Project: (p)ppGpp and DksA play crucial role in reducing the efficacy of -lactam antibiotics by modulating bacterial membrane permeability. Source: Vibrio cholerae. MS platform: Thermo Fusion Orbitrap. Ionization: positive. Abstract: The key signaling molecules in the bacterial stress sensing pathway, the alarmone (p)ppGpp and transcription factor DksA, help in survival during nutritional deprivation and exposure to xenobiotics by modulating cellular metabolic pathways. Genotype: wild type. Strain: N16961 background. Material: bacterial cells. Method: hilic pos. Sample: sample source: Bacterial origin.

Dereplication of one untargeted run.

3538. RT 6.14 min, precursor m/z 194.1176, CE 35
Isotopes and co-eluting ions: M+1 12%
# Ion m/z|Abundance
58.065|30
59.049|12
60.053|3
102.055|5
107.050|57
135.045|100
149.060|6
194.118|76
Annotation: Ion C11H16NO2+, likely [M]+ of C11H16NO2; structure open. (p = 0.86).
Ranked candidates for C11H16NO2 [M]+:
  (4-carboxyphenyl)methyl-trimethylazanium, C[N+](C)(C)Cc1ccc(C(=O)O)cc1 0.56
  (3-carboxyphenyl)methyl-trimethylazanium, C[N+](C)(C)Cc1cccc(C(=O)O)c1 0.06
  other 0.38
Peak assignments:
  58.065 C3H8N+
  59.049 C3H7O+
  102.055 C4H8NO2+ loss of C7H8
  107.050 C7H7O+ loss of C4H9NO
  135.045 C8H7O2+ loss of C3H9N
  149.060 C9H9O2+ loss of C2H7N
  194.118 C11H16NO2+ (precursor)

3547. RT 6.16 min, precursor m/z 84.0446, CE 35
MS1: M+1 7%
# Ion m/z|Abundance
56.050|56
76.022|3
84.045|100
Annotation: The ion is C4H6NO+. Possibly formed in the source. (p = 0.98).
Peak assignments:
  56.050 C3H6N+ loss of CO
  84.045 C4H6NO+ (precursor)

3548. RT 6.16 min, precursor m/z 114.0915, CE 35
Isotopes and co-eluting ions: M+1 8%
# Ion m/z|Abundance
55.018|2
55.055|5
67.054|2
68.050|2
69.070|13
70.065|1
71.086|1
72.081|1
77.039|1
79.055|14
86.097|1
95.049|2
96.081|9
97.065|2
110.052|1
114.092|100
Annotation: The ion is C6H12NO+. (p = 1.00).
Peak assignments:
  55.018 C3H3O+ loss of C3H9N
  55.055 C4H7+ loss of C2H5NO
  67.054 C5H7+ loss of CH5NO
  68.050 C4H6N+ loss of C2H6O
  69.070 C5H9+ loss of CH3NO
  70.065 C4H8N+ loss of C2H4O
  71.086 C5H11+ loss of HNCO
  72.081 C4H10N+ loss of C2H2O
  79.055 C6H7+ loss of H2O + NH3
  86.097 C5H12N+ loss of CO
  96.081 C6H10N+ loss of H2O
  97.065 C6H9O+ loss of NH3
  114.092 C6H12NO+ (precursor)

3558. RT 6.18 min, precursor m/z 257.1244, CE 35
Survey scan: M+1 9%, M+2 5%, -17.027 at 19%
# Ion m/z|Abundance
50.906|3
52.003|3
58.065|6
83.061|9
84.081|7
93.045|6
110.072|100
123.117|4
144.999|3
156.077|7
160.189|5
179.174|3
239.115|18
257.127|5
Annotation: Ion C10H17N4O4+, likely [M+H]+ of C10H16N4O4; structure open. Class: Carboxylic acids and derivatives. (p = 0.96).
Ranked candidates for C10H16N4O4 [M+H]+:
  Histidylthreonine, CC(O)C(NC(=O)C(N)Cc1c[nH]cn1)C(=O)O 0.42
  Thr-His, CC(O)C(N)C(=O)NC(Cc1cnc[nH]1)C(=O)O 0.07
  other 0.51
Peak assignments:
  58.065 C3H8N+
  83.061 C4H7N2+
  84.081 C5H10N+
  93.045 C5H5N2+
  110.072 C5H8N3+
  156.077 C6H10N3O2+
  239.115 C10H15N4O3+ loss of H2O
  257.127 C10H17N4O4+ (precursor)

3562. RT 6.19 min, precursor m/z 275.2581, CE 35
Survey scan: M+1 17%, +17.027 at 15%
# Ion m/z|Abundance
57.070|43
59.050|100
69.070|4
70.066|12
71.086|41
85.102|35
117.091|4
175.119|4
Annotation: [M+H]+ of C16H34O3; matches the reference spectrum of CC(C)(CO)CCCCOCCCCC(C)(C)CO.
Peak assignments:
  57.070 C4H9+
  59.050 C3H7O+
  69.070 C5H9+
  71.086 C5H11+
  85.102 C6H13+
  117.091 C6H13O2+

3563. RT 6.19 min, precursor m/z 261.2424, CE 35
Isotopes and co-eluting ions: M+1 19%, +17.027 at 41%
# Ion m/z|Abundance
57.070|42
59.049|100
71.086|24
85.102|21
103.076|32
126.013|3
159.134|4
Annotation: Ion C15H33O3+, likely [M+H]+ of C15H32O3; structure open. Class: Organooxygen compounds. (p = 0.97).
Ranked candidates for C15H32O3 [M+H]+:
  1-[2-(2-methoxyethoxy)ethoxy]decane, CCCCCCCCCCOCCOCCOC 0.45
  other 0.55
Peak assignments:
  57.070 C4H9+
  59.049 C3H7O+
  71.086 C5H11+
  85.102 C6H13+
  103.076 C5H11O2+

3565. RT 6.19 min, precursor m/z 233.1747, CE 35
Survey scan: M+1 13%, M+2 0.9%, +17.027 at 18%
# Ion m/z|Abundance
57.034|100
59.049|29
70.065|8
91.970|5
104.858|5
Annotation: The ion is C12H25O4+. (p = 0.97).
Ranked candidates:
  CC=COC(C)COCC(C)OCC(C)O as [M+H]+ (in silico) 0.07
  Tetrapropylene glycol, CC(O)COC(C)COC(C)COC(C)CO as [M+H-H2O]+ 0.05
  3-[3-(3-prop-2-enoxypropoxy)propoxy]propan-1-ol, C=CCOCCCOCCCOCCCO as [M+H]+ 0.03
  other 0.85
Peak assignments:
  57.034 C3H5O+
  59.049 C3H7O+

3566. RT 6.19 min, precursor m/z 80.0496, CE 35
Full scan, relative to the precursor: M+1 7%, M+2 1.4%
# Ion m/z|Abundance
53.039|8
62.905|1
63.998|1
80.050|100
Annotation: The ion is C5H6N+. (p = 1.00).
Peak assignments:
  53.039 C4H5+ loss of HCN
  80.050 C5H6N+ (precursor)

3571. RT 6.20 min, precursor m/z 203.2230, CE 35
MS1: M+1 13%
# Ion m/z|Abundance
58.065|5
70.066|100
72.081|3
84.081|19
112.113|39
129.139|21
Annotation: Level 3: C10H26N4 | [M+H]+ | Spermine or isomer | NCCCNCCCCNCCCN. Class: Organic nitrogen compounds > Organonitrogen compounds.
Peak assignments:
  58.065 C3H8N+
  70.066 C4H8N+
  72.081 C4H10N+
  84.081 C5H10N+
  129.139 C7H17N2+ loss of C3H10N2

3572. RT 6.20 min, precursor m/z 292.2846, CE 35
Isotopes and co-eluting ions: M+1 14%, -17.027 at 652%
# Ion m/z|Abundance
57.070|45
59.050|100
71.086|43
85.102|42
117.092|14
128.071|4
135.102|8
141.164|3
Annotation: Ion C16H38NO3+, likely [M+NH4]+ of C16H34O3; structure open. (p = 0.95).
Peak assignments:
  57.070 C4H9+
  59.050 C3H7O+
  71.086 C5H11+
  85.102 C6H13+
  117.092 C6H13O2+
  135.102 C6H15O3+

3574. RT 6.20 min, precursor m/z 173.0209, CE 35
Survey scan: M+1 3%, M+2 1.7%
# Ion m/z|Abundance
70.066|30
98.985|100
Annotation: Unknown.

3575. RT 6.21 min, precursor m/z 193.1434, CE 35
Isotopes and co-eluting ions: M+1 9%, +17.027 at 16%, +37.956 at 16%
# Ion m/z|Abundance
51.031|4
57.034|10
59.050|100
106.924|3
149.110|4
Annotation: The ion is C9H21O4+. (p = 0.98).
Ranked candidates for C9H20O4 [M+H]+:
  2-[2-(2-hydroxypropoxy)propoxy]propan-1-ol, CC(O)COC(C)COC(C)CO 0.30
  CC(CO)OCCCOCCCO (in silico) 0.03
  other 0.67
Peak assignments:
  57.034 C3H5O+
  59.050 C3H7O+

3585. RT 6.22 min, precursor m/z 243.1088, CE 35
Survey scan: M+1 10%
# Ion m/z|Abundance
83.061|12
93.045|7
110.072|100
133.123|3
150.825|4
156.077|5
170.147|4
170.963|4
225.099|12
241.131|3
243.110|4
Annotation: The ion is C9H15N4O4+. Class: Carboxylic acids and derivatives. (p = 1.00).
Peak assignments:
  83.061 C4H7N2+
  93.045 C5H5N2+
  110.072 C5H8N3+
  156.077 C6H10N3O2+ loss of C3H5NO2
  225.099 C9H13N4O3+ loss of H2O
  243.110 C9H15N4O4+ (precursor)

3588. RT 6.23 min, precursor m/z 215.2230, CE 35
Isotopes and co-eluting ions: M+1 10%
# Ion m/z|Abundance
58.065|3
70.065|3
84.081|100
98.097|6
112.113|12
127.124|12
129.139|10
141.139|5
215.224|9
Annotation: Ion C11H27N4+, likely [M+H]+ of C11H26N4; structure open. Class: Organonitrogen compounds. (p = 0.98).
Ranked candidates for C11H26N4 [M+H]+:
  C=NCCCNCCCCNCCCN 0.23
  1,4,8,12-tetrazacyclopentadecane, C1CNCCCNCCNCCCNC1 0.06
  1,4,7,11-tetrazacyclopentadecane, C1CCNCCNCCNCCCNC1 0.04
  other 0.67
Peak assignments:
  84.081 C5H10N+
  98.097 C6H12N+
  112.113 C7H14N+
  127.124 C7H15N2+ loss of C4H12N2
  129.139 C7H17N2+ loss of C4H10N2
  141.139 C8H17N2+ loss of C3H10N2
  215.224 C11H27N4+ (precursor)

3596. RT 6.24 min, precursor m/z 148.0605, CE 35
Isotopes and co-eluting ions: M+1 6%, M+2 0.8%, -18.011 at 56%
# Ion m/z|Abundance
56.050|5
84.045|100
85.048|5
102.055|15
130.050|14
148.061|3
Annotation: [M+H]+ of glutamic acid (C5H9NO4); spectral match. OC(=O)CCC(N)C(=O)O. (Organic acids and derivatives > Carboxylic acids and derivatives).
Peak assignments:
  56.050 C3H6N+ loss of C2H4O4
  84.045 C4H6NO+ loss of CH2O2 + H2O
  102.055 C4H8NO2+ loss of CH2O2
  130.050 C5H8NO3+ loss of H2O
  148.061 C5H10NO4+ (precursor)

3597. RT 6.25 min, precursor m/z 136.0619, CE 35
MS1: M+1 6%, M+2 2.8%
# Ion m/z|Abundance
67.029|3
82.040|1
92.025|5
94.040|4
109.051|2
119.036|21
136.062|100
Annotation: The ion is C5H6N5+. Class: Imidazopyrimidines. (p = 1.00).
Peak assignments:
  67.029 C3H3N2+ loss of C2H3N3
  92.025 C4H2N3+ loss of CH4N2
  94.040 C4H4N3+ loss of CH2N2
  109.051 C4H5N4+ loss of HCN
  119.036 C5H3N4+ loss of NH3
  136.062 C5H6N5+ (precursor)

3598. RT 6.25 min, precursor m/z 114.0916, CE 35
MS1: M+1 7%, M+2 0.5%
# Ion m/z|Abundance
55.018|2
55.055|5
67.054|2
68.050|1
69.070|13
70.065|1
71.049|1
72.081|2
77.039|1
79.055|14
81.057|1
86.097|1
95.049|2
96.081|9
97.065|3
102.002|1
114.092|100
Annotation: The ion is C6H12NO+. (p = 1.00).
Peak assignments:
  55.018 C3H3O+ loss of C3H9N
  55.055 C4H7+ loss of C2H5NO
  67.054 C5H7+ loss of CH5NO
  68.050 C4H6N+ loss of C2H6O
  69.070 C5H9+ loss of CH3NO
  70.065 C4H8N+ loss of C2H4O
  71.049 C4H7O+ loss of C2H5N
  72.081 C4H10N+ loss of C2H2O
  79.055 C6H7+ loss of H2O + NH3
  86.097 C5H12N+ loss of CO
  96.081 C6H10N+ loss of H2O
  97.065 C6H9O+ loss of NH3
  114.092 C6H12NO+ (precursor)

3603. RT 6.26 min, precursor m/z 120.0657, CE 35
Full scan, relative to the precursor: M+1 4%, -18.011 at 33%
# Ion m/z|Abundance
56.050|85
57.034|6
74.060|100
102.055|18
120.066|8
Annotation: The ion is C4H10NO3+. Class: Carboxylic acids and derivatives. Possibly formed in the source. (p = 1.00).
Peak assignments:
  56.050 C3H6N+ loss of CH2O2 + H2O
  57.034 C3H5O+ loss of CH5NO2
  74.060 C3H8NO+ loss of CH2O2
  102.055 C4H8NO2+ loss of H2O
  120.066 C4H10NO3+ (precursor)
